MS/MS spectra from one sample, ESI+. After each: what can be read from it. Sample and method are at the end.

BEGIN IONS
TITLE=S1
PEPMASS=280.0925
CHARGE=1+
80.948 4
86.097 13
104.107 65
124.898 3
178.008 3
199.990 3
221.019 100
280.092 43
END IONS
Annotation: [M+Na]+ of C8H20NO6P: Glycero-3-phosphocholine, C[N+](C)(C)CCOP(=O)([O-])OCC(O)CO. Class: Glycerophospholipids. (p = 0.98). RT = 0.6 min.
Structure candidates for C8H20NO6P [M+Na]+, most likely first: Glycero-3-phosphocholine, C[N+](C)(C)CCOP(=O)([O-])OCC(O)CO 98%; something else 2%
Peak assignments: 86.097 C5H12N+ (C3H8NaO6P lost); 104.107 C5H14NO+ choline; 221.019 C5H11NaO6P+ (*CCOP(=O)([O-])OCC(O)CO); 280.092 C8H20NNaO6P+ (precursor)

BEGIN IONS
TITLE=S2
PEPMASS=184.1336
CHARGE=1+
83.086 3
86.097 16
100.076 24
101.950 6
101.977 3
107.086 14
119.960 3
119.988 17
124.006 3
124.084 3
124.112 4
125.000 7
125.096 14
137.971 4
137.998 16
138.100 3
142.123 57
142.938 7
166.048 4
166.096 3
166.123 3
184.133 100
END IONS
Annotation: Ion formula C10H18NO2+; adduct and structure open. (p = 0.99). RT = 0.7 min.
Peak assignments: 83.086 C6H11+ (C4H7NO2 lost); 86.097 C5H12N+ (C5H6O2 lost); 100.076 C5H10NO+ (C5H8O lost); 107.086 C8H11+ (C2H7NO2 lost); 124.112 C8H14N+ (C2H4O2 lost); 142.123 C8H16NO+ (C2H2O lost); 166.123 C10H16NO+ (H2O lost); 184.133 C10H18NO2+ (precursor)

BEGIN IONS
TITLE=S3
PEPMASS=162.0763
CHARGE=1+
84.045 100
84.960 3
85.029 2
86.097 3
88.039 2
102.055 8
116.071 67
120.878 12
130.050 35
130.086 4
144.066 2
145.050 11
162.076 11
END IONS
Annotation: Neutral formula C6H11NO4 ([M+H]+); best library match Glutamic acid gamma methyl ester, SMILES O=C(CCC(N)C(=O)O)OC. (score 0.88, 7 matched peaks). RT = 0.7 min.
Peak assignments: 84.045 C4H6NO+ (C2H6O3 lost); 85.029 C4H5O2+ (C2H7NO2 lost); 102.055 C4H8NO2+ (*CCC(N)C(=O)O); 116.071 C5H10NO2+ (CH2O2 lost); 130.050 C5H8NO3+ (CH4O lost); 144.066 C6H10NO3+ (H2O lost); 145.050 C6H9O4+ (NH3 lost); 162.076 C6H12NO4+ (precursor)

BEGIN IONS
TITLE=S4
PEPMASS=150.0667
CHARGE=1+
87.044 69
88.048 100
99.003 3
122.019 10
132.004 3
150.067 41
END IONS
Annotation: No confident match or formula. RT = 0.8 min

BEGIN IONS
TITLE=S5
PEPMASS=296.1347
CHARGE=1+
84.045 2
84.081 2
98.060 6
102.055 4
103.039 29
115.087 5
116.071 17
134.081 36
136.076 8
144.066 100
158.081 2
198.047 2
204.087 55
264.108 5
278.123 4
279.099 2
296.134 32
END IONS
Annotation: Ion formula C11H22NO8+; adduct and structure open. (p = 0.91). RT = 0.9 min.
Peak assignments: 98.060 C5H8NO+ (C6H14O7 lost); 103.039 C4H7O3+ (C7H15NO5 lost); 116.071 C5H10NO2+ (C6H12O6 lost); 134.081 C5H12NO3+ (C6H10O5 lost); 136.076 C8H10NO+ (C3H12O7 lost); 144.066 C6H10NO3+ (C5H12O5 lost); 204.087 C8H14NO5+ (C3H8O3 lost); 264.108 C10H18NO7+ (CH4O lost); 278.123 C11H20NO7+ (H2O lost); 296.134 C11H22NO8+ (precursor)

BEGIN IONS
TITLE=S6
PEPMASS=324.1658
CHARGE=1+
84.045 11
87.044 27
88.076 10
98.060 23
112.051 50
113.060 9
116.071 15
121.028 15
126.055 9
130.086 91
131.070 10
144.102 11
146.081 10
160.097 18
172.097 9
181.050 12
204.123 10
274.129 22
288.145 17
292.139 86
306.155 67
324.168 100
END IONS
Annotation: No confident match or formula. RT = 0.9 min

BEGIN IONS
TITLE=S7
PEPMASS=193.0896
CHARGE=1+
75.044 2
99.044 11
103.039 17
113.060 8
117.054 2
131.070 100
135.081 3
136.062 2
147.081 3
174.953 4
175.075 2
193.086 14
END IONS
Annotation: Likely formula C8H17O3S ([M]+, ion C8H17O3S+). (p = 0.73). RT = 0.9 min.
Structure candidates for C8H17O3S [M]+, most likely first: COC(=O)CC(O)CC[S+](C)C (in silico) 14%; something else 86%
Peak assignments: 99.044 C5H7O2+ (C3H10OS lost); 103.039 C4H7O3+ (C4H10S lost); 113.060 C6H9O2+ (C2H8OS lost); 131.070 C6H11O3+ (C2H6S lost)

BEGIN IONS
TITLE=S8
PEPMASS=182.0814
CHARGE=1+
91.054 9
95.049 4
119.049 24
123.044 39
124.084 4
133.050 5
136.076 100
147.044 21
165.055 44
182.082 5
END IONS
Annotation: Tyrosine, C9H11NO3, [M+H]+, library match (level 2). SMILES Oc1ccc(CC(N)C(=O)O)cc1. Compound class: Carboxylic acids and derivatives. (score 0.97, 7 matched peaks). RT = 0.9 min.
Peak assignments: 91.054 C7H7+ (C2H5NO3 lost); 95.049 C6H7O+ (C3H5NO2 lost); 119.049 C8H7O+ (CH5NO2 lost); 123.044 C7H7O2+ (C2H5NO lost); 136.076 C8H10NO+ (CH2O2 lost); 147.044 C9H7O2+ (H2O + NH3 lost); 165.055 C9H9O3+ (NH3 lost); 182.082 C9H12NO3+ (precursor)

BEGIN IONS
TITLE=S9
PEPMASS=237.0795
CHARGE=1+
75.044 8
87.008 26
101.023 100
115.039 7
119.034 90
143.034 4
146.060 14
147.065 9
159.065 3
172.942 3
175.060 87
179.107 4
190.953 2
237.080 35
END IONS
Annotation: Formula only (level 4): C9H16O5S, [M+H]+. RT = 1.0 min.
Peak assignments: 75.044 C3H7O2+ (C6H10O3S lost); 87.008 C3H3O3+ (C6H14O2S lost); 101.023 C4H5O3+ (C5H12O2S lost); 115.039 C5H7O3+ (C4H10O2S lost); 119.034 C4H7O4+ (C5H10OS lost); 147.065 C6H11O4+ (C3H6OS lost); 175.060 C7H11O5+ (C2H6S lost); 237.080 C9H17O5S+ (precursor)

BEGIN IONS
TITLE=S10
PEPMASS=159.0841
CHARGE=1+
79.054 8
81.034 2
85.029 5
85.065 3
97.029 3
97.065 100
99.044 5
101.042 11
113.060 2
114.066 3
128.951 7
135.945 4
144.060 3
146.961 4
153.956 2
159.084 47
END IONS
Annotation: Ion formula C8H15OS+; adduct and structure open. (p = 0.98). RT = 1.0 min.
Structure candidates for C8H15OS [M]+, most likely first: dimethyl-[(E)-2-methyl-4-oxopent-2-enyl]sulfanium, CC(=O)C=C(C)C[S+](C)C 23%; CC(=O)C=CCC[S+](C)C (in silico) 5%; something else 72%
Peak assignments: 79.054 C6H7+ (C2H8OS lost); 97.065 C6H9O+ (C2H6S lost); 101.042 C5H9S+ (C3H6O lost); 159.084 C8H15OS+ (precursor)

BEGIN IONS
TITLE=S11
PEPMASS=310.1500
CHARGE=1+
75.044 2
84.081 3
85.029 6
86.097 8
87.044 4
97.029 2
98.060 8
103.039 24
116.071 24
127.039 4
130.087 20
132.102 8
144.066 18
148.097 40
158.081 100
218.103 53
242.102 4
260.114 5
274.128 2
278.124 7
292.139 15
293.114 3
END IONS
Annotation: Ion formula C12H24NO8+; adduct and structure open. (p = 0.97). RT = 1.0 min.
Peak assignments: 85.029 C4H5O2+; 86.097 C5H12N+; 87.044 C4H7O2+; 98.060 C5H8NO+; 103.039 C4H7O3+; 116.071 C5H10NO2+ (C7H14O6 lost); 130.087 C6H12NO2+ (C6H12O6 lost); 132.102 C6H14NO2+ (C6H10O6 lost); 144.066 C6H10NO3+ (C6H14O5 lost); 148.097 C6H14NO3+ (C6H10O5 lost); 158.081 C7H12NO3+ (C5H12O5 lost); 218.103 C9H16NO5+ (C3H8O3 lost); 242.102 C11H16NO5+ (CH8O3 lost); 278.124 C11H20NO7+ (CH4O lost); 292.139 C12H22NO7+ (H2O lost)

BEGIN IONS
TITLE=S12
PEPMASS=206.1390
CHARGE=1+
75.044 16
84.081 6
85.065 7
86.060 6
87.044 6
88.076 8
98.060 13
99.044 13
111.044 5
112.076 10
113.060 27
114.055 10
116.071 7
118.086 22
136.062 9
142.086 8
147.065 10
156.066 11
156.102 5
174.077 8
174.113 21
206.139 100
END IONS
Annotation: Ion formula C9H20NO4+; adduct and structure open. (p = 0.99). RT = 1.0 min.
Peak assignments: 75.044 C3H7O2+ (C6H13NO2 lost); 84.081 C5H10N+ (C4H10O4 lost); 85.065 C5H9O+ (C4H11NO3 lost); 86.060 C4H8NO+ (C5H12O3 lost); 87.044 C4H7O2+ (C5H13NO2 lost); 88.076 C4H10NO+ (C5H10O3 lost); 98.060 C5H8NO+ (C4H12O3 lost); 99.044 C5H7O2+ (C4H13NO2 lost); 111.044 C6H7O2+ (C3H13NO2 lost); 112.076 C6H10NO+ (C3H10O3 lost); 113.060 C6H9O2+ (C3H11NO2 lost); 116.071 C5H10NO2+ (C4H10O2 lost); 118.086 C5H12NO2+ (C4H8O2 lost); 142.086 C7H12NO2+ (C2H8O2 lost); 147.065 C6H11O4+ (C3H9N lost); 156.102 C8H14NO2+ (CH6O2 lost); 174.113 C8H16NO3+ (CH4O lost); 206.139 C9H20NO4+ (precursor)

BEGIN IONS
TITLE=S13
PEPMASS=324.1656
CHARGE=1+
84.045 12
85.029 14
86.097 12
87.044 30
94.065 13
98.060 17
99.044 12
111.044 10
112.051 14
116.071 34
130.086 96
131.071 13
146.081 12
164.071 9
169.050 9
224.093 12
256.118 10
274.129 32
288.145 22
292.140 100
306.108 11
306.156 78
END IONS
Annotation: Likely formula C13H25NO8 ([M+H]+, ion C13H26NO8+). Class: Organooxygen compounds. (p = 0.94). RT = 1.0 min.
Peak assignments: 84.045 C4H6NO+; 85.029 C4H5O2+; 86.097 C5H12N+; 87.044 C4H7O2+; 94.065 C6H8N+; 98.060 C5H8NO+; 99.044 C5H7O2+; 111.044 C6H7O2+; 116.071 C5H10NO2+; 130.086 C6H12NO2+ (C7H14O6 lost); 131.071 C6H11O3+ (C7H15NO5 lost); 146.081 C6H12NO3+ (C7H14O5 lost); 164.071 C9H10NO2+ (C4H16O6 lost); 169.050 C8H9O4+ (C5H17NO4 lost); 224.093 C11H14NO4+ (C2H12O4 lost); 256.118 C12H18NO5+ (CH8O3 lost); 274.129 C12H20NO6+ (CH6O2 lost); 288.145 C13H22NO6+ (2 H2O lost); 292.140 C12H22NO7+ (CH4O lost)

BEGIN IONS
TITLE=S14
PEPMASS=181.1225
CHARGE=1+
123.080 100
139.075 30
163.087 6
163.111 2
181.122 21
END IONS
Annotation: Ion formula C11H17O2+; adduct and structure open. (p = 1.00). RT = 1.1 min.
Peak assignments: 139.075 C8H11O2+ (C3H6 lost); 181.122 C11H17O2+ (precursor)

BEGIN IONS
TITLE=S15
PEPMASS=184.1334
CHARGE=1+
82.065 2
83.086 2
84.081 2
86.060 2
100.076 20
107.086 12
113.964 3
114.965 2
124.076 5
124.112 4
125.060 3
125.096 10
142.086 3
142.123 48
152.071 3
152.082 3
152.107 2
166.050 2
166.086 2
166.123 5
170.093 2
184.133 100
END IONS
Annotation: Ion formula C10H18NO2+; adduct and structure open. (p = 0.99). RT = 1.1 min.
Peak assignments: 82.065 C5H8N+ (C5H10O2 lost); 83.086 C6H11+ (C4H7NO2 lost); 86.060 C4H8NO+ (C6H10O lost); 100.076 C5H10NO+ (C5H8O lost); 107.086 C8H11+ (C2H7NO2 lost); 124.076 C7H10NO+ (C3H8O lost); 124.112 C8H14N+ (C2H4O2 lost); 125.060 C7H9O2+ (C3H9N lost); 142.086 C7H12NO2+ (C3H6 lost); 142.123 C8H16NO+ (C2H2O lost); 166.123 C10H16NO+ (H2O lost); 184.133 C10H18NO2+ (precursor)

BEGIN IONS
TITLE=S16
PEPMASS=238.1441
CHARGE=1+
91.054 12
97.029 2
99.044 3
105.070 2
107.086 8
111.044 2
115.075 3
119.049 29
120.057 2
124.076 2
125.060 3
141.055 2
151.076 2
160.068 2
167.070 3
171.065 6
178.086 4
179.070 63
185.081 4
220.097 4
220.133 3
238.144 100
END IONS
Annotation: Ion formula C13H20NO3+; adduct and structure open. (p = 1.00). RT = 1.1 min.
Peak assignments: 91.054 C7H7+ (C6H13NO3 lost); 99.044 C5H7O2+ (C8H13NO lost); 107.086 C8H11+ (C5H9NO3 lost); 115.075 C6H11O2+ (C7H9NO lost); 119.049 C8H7O+ (C5H13NO2 lost); 125.060 C7H9O2+ (C6H11NO lost); 167.070 C9H11O3+ (C4H9N lost); 178.086 C10H12NO2+ (C3H8O lost); 179.070 C10H11O3+ (C3H9N lost); 220.133 C13H18NO2+ (H2O lost); 238.144 C13H20NO3+ (precursor)

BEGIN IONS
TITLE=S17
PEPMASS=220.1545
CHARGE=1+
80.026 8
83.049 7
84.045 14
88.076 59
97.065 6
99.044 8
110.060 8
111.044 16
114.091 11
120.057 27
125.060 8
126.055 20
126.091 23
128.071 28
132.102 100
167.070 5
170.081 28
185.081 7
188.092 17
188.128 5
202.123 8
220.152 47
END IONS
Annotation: Likely formula C10H21NO4 ([M+H]+, ion C10H22NO4+). (p = 0.90). RT = 1.4 min.
Peak assignments: 83.049 C5H7O+ (C5H15NO3 lost); 84.045 C4H6NO+ (C6H16O3 lost); 88.076 C4H10NO+ (C6H12O3 lost); 97.065 C6H9O+ (C4H13NO3 lost); 99.044 C5H7O2+ (C5H15NO2 lost); 110.060 C6H8NO+ (C4H14O3 lost); 111.044 C6H7O2+ (C4H15NO2 lost); 114.091 C6H12NO+ (C4H10O3 lost); 120.057 C8H8O+•; 125.060 C7H9O2+ (C3H13NO2 lost); 126.091 C7H12NO+ (C3H10O3 lost); 132.102 C6H14NO2+ (C4H8O2 lost); 188.128 C9H18NO3+ (CH4O lost); 220.152 C10H22NO4+ (precursor)

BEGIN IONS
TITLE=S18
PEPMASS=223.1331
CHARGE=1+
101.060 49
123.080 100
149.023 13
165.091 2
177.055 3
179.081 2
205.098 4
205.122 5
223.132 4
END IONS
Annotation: Ion formula C13H19O3+; adduct and structure open. (p = 1.00). RT = 1.4 min.
Peak assignments: 101.060 C5H9O2+ (C8H10O lost); 205.122 C13H17O2+ (H2O lost); 223.132 C13H19O3+ (precursor)

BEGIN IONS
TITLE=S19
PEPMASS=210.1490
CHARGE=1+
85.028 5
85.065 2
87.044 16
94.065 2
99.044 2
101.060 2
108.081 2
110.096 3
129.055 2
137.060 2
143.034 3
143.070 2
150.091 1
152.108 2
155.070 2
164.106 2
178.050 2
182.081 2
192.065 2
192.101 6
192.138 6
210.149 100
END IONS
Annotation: Ion formula C12H20NO2+; adduct and structure open. (p = 1.00). RT = 1.5 min.
Peak assignments: 85.028 C4H5O2+ (C8H15N lost); 85.065 C5H9O+ (C7H11NO lost); 87.044 C4H7O2+ (C8H13N lost); 94.065 C6H8N+ (C6H12O2 lost); 99.044 C5H7O2+ (C7H13N lost); 101.060 C5H9O2+ (C7H11N lost); 108.081 C7H10N+ (C5H10O2 lost); 110.096 C7H12N+ (C5H8O2 lost); 137.060 C8H9O2+ (C4H11N lost); 150.091 C9H12NO+ (C3H8O lost); 152.108 C9H14NO+ (C3H6O lost); 192.138 C12H18NO+ (H2O lost); 210.149 C12H20NO2+ (precursor)

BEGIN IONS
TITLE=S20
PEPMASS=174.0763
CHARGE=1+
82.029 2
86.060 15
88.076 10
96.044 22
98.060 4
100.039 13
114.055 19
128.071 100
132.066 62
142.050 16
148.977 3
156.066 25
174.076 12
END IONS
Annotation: Likely formula C7H11NO4 ([M+H]+, ion C7H12NO4+). Class: Carboxylic acids and derivatives. (p = 1.00). RT = 1.7 min.
Peak assignments: 86.060 C4H8NO+ (C3H4O3 lost); 88.076 C4H10NO+ (C3H2O3 lost); 96.044 C5H6NO+ (C2H6O3 lost); 100.039 C4H6NO2+ (C3H6O2 lost); 114.055 C5H8NO2+ (C2H4O2 lost); 128.071 C6H10NO2+ (CH2O2 lost); 132.066 C5H10NO3+ (C2H2O lost); 142.050 C6H8NO3+ (CH4O lost); 156.066 C7H10NO3+ (H2O lost); 174.076 C7H12NO4+ (precursor)

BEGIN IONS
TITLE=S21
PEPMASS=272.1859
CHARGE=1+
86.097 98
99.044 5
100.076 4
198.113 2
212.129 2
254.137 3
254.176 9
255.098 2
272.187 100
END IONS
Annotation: Ion formula C14H26NO4+; adduct and structure open. (p = 0.99). RT = 1.7 min.
Peak assignments: 86.097 C5H12N+ (C9H14O4 lost); 99.044 C5H7O2+ (C9H19NO2 lost); 254.176 C14H24NO3+ (H2O lost); 272.187 C14H26NO4+ (precursor)

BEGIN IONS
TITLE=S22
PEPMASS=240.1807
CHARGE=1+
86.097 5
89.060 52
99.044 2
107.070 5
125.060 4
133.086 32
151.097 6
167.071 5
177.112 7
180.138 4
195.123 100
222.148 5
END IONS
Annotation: Likely formula C10H22O5 ([M+NH4]+, ion C10H26NO5+). Class: Organooxygen compounds. (p = 0.93). RT = 1.7 min.
Structure candidates for C10H22O5 [M+NH4]+, most likely first: 3,6,9,12-Tetraoxatetradecan-1-ol, CCOCCOCCOCCOCCO 43%; something else 57%
Peak assignments: 89.060 C4H9O2+ (C6H17NO3 lost); 107.070 C4H11O3+ (C6H15NO2 lost); 125.060 C7H9O2+ (C3H17NO3 lost); 151.097 C6H15O4+ (C4H11NO lost); 177.112 C8H17O4+ (C2H9NO lost); 195.123 C8H19O5+ (C2H7N lost)

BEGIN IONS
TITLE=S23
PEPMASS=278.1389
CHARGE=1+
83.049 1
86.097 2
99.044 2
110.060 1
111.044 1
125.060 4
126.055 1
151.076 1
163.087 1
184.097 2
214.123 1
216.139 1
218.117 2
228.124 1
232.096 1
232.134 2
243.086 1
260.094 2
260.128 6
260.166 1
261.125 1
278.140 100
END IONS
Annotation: Ion formula C15H20NO4+; adduct and structure open. (p = 1.00). RT = 1.8 min.
Peak assignments: 83.049 C5H7O+ (C10H13NO3 lost); 86.097 C5H12N+ (C10H8O4 lost); 99.044 C5H7O2+ (C10H13NO2 lost); 110.060 C6H8NO+ (C9H12O3 lost); 111.044 C6H7O2+ (C9H13NO2 lost); 125.060 C7H9O2+ (C8H11NO2 lost); 126.055 C6H8NO2+ (C9H12O2 lost); 151.076 C9H11O2+ (C6H9NO2 lost); 184.097 C9H14NO3+ (C6H6O lost); 214.123 C14H16NO+ (CH2O2 + H2O lost); 216.139 C14H18NO+ (CH2O3 lost); 218.117 C13H16NO2+ (C2H4O2 lost); 228.124 C11H18NO4+ (C4H2 lost); 232.096 C13H14NO3+ (C2H6O lost); 232.134 C14H18NO2+ (CH2O2 lost); 260.128 C15H18NO3+ (H2O lost); 278.140 C15H20NO4+ (precursor)

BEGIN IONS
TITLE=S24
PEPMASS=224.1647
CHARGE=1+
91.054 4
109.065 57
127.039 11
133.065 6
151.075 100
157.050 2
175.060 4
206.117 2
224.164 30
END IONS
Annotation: Ion formula C13H22NO2+; adduct and structure open. (p = 1.00). RT = 1.8 min.
Peak assignments: 91.054 C7H7+ (C6H15NO2 lost); 109.065 C7H9O+ (C6H13NO lost); 151.075 C9H11O2+ (C4H11N lost); 224.164 C13H22NO2+ (precursor)

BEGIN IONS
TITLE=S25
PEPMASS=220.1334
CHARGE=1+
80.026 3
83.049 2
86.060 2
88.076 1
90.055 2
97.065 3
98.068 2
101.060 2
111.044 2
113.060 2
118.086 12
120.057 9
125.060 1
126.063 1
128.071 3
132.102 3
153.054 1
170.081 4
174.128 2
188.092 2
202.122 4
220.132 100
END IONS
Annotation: Ion formula probably C13H18NO2+. (p = 0.86). RT = 1.8 min.
Peak assignments: 80.026 C5H4O+•; 83.049 C5H7O+ (C8H11NO lost); 86.060 C4H8NO+ (C9H10O lost); 88.076 C4H10NO+ (C9H8O lost); 90.055 C3H8NO2+ (C10H10 lost); 97.065 C6H9O+ (C7H9NO lost); 101.060 C5H9O2+ (C8H9N lost); 111.044 C6H7O2+ (C7H11N lost); 113.060 C6H9O2+ (C7H9N lost); 118.086 C5H12NO2+ (C8H6 lost); 120.057 C8H8O+•; 125.060 C7H9O2+ (C6H9N lost); 128.071 C6H10NO2+ (C7H8 lost); 132.102 C6H14NO2+ (C7H4 lost); 174.128 C12H16N+ (CH2O2 lost); 202.122 C13H16NO+ (H2O lost); 220.132 C13H18NO2+ (precursor)

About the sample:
Source given for the study: environmental samples
Acquired on: Q Exactive
Study design: Non-targeted metabolomics of dissolved organic matter extracted from seawater of a Patagonian fjord. Samples were taken at several stations and depths.
Preparation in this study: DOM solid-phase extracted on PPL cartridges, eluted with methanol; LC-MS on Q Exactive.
Extract: PPL solid-phase extraction, methanol
Material: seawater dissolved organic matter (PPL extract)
Setting: water depth 10 m
Study: DOM - Patagonia Fjord
